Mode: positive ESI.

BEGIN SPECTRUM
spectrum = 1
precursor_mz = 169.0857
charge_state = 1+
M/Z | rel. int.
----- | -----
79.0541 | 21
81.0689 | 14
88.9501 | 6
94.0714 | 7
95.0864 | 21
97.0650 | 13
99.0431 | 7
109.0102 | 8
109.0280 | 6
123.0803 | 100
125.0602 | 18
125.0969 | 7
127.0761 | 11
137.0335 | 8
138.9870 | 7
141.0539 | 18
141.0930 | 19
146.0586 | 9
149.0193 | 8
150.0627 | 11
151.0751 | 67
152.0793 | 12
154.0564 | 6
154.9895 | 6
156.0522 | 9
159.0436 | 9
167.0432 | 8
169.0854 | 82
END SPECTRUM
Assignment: Ion formula C9H13O3+; adduct and structure open. Possibly formed in the source. Retention time: 1.9 min.
Fragment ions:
  79.0541: C6H7+ (C3H6O3 lost)
  81.0689: C6H9+ (C3H4O3 lost)
  97.0650: C6H9O+ (C3H4O2 lost)
  99.0431: C5H7O2+ (C4H6O lost)
  109.0280: C6H5O2+ (C3H8O lost)
  123.0803: C8H11O+ (CH2O2 lost)
  125.0602: C7H9O2+ (C2H4O lost)
  141.0539: C7H9O3+ (C2H4 lost)
  151.0751: C9H11O2+ (H2O lost)
  169.0854: C9H13O3+ precursor

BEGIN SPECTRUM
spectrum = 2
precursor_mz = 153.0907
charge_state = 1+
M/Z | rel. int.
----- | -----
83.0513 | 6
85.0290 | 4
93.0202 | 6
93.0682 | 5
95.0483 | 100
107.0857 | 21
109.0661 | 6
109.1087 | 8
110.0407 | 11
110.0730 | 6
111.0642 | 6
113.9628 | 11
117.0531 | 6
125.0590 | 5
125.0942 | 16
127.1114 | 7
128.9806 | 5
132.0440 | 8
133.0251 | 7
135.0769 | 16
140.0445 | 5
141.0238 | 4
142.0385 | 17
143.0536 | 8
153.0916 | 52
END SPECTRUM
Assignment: Ion formula C9H13O2+; adduct and structure open. Retention time: 2.0 min.
Fragment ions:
  85.0290: C4H5O2+ (C5H8 lost)
  95.0483: C6H7O+ (C3H6O lost)
  107.0857: C8H11+ (CH2O2 lost)
  125.0590: C7H9O2+ (C2H4 lost)
  153.0916: C9H13O2+ precursor

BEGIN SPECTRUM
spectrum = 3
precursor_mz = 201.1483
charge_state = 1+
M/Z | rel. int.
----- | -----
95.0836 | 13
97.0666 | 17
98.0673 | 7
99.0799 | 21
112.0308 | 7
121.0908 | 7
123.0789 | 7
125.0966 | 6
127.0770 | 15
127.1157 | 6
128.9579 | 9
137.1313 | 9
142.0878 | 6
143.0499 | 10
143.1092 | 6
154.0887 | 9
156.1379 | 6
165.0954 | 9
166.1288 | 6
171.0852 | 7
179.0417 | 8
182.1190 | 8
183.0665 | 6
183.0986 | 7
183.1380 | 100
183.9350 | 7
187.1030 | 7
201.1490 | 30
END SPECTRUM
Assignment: Ion formula C11H21O3+; adduct and structure open. Retention time: 2.1 min.
Possible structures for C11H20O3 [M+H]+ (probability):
  4-heptanoyl butyric acid, CCCCCCC(=O)CCCC(=O)O, p=14%
  Pelargonyl acetic acid, CCCCCCCCC(=O)CC(=O)O, p=4%
  9-acetyl pelargonic acid, CC(=O)CCCCCCCCC(=O)O, p=3%
  none of these, p=79%
Fragment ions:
  99.0799: C6H11O+ (C5H10O2 lost)
  125.0966: C8H13O+ (C3H8O2 lost)
  137.1313: C10H17+ (CH2O2 + H2O lost)
  183.1380: C11H19O2+ (H2O lost)
  201.1490: C11H21O3+ precursor

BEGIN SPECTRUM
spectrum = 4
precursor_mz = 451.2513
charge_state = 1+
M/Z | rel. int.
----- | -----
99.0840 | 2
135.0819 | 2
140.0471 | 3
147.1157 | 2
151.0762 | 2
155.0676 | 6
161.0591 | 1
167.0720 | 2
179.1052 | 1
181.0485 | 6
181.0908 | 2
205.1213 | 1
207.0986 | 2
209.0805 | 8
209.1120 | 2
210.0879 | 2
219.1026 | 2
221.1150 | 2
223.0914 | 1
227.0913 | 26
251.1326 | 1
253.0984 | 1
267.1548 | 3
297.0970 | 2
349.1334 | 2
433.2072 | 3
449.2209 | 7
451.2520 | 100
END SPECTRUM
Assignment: Ion formula C19H40NaO10+; adduct and structure open. Another ion of the same compound would help confirm this. Retention time: 2.6 min.
Fragment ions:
  140.0471: C7H8O3+•
  147.1157: C11H15+
  155.0676: C6H12NaO3+
  161.0591: C10H9O2+
  179.1052: C11H15O2+
  181.0485: C9H9O4+
  205.1213: C13H17O2+
  209.0805: C11H13O4+
  227.0913: C11H15O5+
  451.2520: C19H40NaO10+ precursor

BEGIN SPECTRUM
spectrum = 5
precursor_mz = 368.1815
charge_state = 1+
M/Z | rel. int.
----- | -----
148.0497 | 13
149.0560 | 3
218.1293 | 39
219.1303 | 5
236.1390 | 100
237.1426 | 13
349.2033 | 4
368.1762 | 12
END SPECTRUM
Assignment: Ion C17H26N3O6+, likely [M+H]+ of C17H25N3O6; structure open. Retention time: 2.7 min.
Possible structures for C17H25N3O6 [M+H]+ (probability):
  CCCCCC(O)c1cnc2ccn(C3OC(CO)C(O)C3O)c(=O)n12 (in silico), p=15%
  none of these, p=85%
Fragment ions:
  148.0497: C7H6N3O+
  218.1293: C14H18O2+•
  236.1390: C12H18N3O2+ (C5H8O4 lost)
  368.1762: C17H26N3O6+ precursor

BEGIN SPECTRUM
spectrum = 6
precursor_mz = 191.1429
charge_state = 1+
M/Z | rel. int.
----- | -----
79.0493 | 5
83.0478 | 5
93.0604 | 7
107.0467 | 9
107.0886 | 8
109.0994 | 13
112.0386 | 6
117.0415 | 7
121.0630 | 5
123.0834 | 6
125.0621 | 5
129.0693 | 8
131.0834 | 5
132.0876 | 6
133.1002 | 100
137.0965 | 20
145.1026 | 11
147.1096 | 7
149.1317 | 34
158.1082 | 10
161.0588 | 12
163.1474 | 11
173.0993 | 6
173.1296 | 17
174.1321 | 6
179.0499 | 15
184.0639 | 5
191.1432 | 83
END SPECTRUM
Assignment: Ion formula C13H19O+; adduct and structure open. Retention time: 2.8 min.
Possible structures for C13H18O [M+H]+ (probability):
  4-(2,6,6-trimethylcyclohexa-2,4-dien-1-yl)but-3-en-2-one, CC(=O)C=CC1C(C)=CC=CC1(C)C, p=5%
  4-(2,4,4-trimethylcyclohexa-1,5-dien-1-yl)but-3-en-2-one, CC(=O)C=CC1=C(C)CC(C)(C)C=C1, p=4%
  4-(2,6,6-Trimethylcyclohexa-1,3-dienyl)but-3-en-2-one, CC(=O)C=CC1=C(C)C=CCC1(C)C, p=3%
  none of these, p=88%
Fragment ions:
  129.0693: C10H9+ (C3H10O lost)
  133.1002: C10H13+ (C3H6O lost)
  137.0965: C9H13O+ (C4H6 lost)
  149.1317: C11H17+ (C2H2O lost)
  163.1474: C12H19+ (CO lost)
  191.1432: C13H19O+ precursor

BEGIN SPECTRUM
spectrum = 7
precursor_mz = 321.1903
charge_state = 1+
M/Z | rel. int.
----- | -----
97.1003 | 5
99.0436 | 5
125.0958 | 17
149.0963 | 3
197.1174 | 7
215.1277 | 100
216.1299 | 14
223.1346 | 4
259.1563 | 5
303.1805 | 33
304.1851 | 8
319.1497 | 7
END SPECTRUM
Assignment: Ion C15H29O7+, likely [M+H]+ of C15H28O7; structure open. Retention time: 3.3 min.
Possible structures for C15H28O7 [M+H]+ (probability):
  O=C(O)CCCCCCCC(=O)OCCOCCOCCO (in silico), p=20%
  O=C(CCCCCCCC(=O)OCCOCCO)OCCO (in silico), p=3%
  none of these, p=77%
Fragment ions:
  97.1003: C7H13+
  99.0436: C5H7O2+
  125.0958: C8H13O+ (C7H16O6 lost)
  215.1277: C11H19O4+ (C4H10O3 lost)
  303.1805: C15H27O6+ (H2O lost)

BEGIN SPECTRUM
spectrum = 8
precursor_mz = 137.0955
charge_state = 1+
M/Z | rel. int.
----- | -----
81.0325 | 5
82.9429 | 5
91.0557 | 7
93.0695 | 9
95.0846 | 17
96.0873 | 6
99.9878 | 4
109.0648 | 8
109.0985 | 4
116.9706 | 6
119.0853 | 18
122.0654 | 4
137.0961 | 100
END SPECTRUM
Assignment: Ion formula C9H13O+; adduct and structure open. Retention time: 3.4 min.
Fragment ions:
  81.0325: C5H5O+ (C4H8 lost)
  93.0695: C7H9+ (C2H4O lost)
  95.0846: C7H11+ (C2H2O lost)
  109.0648: C7H9O+ (C2H4 lost)
  119.0853: C9H11+ (H2O lost)
  137.0961: C9H13O+ precursor
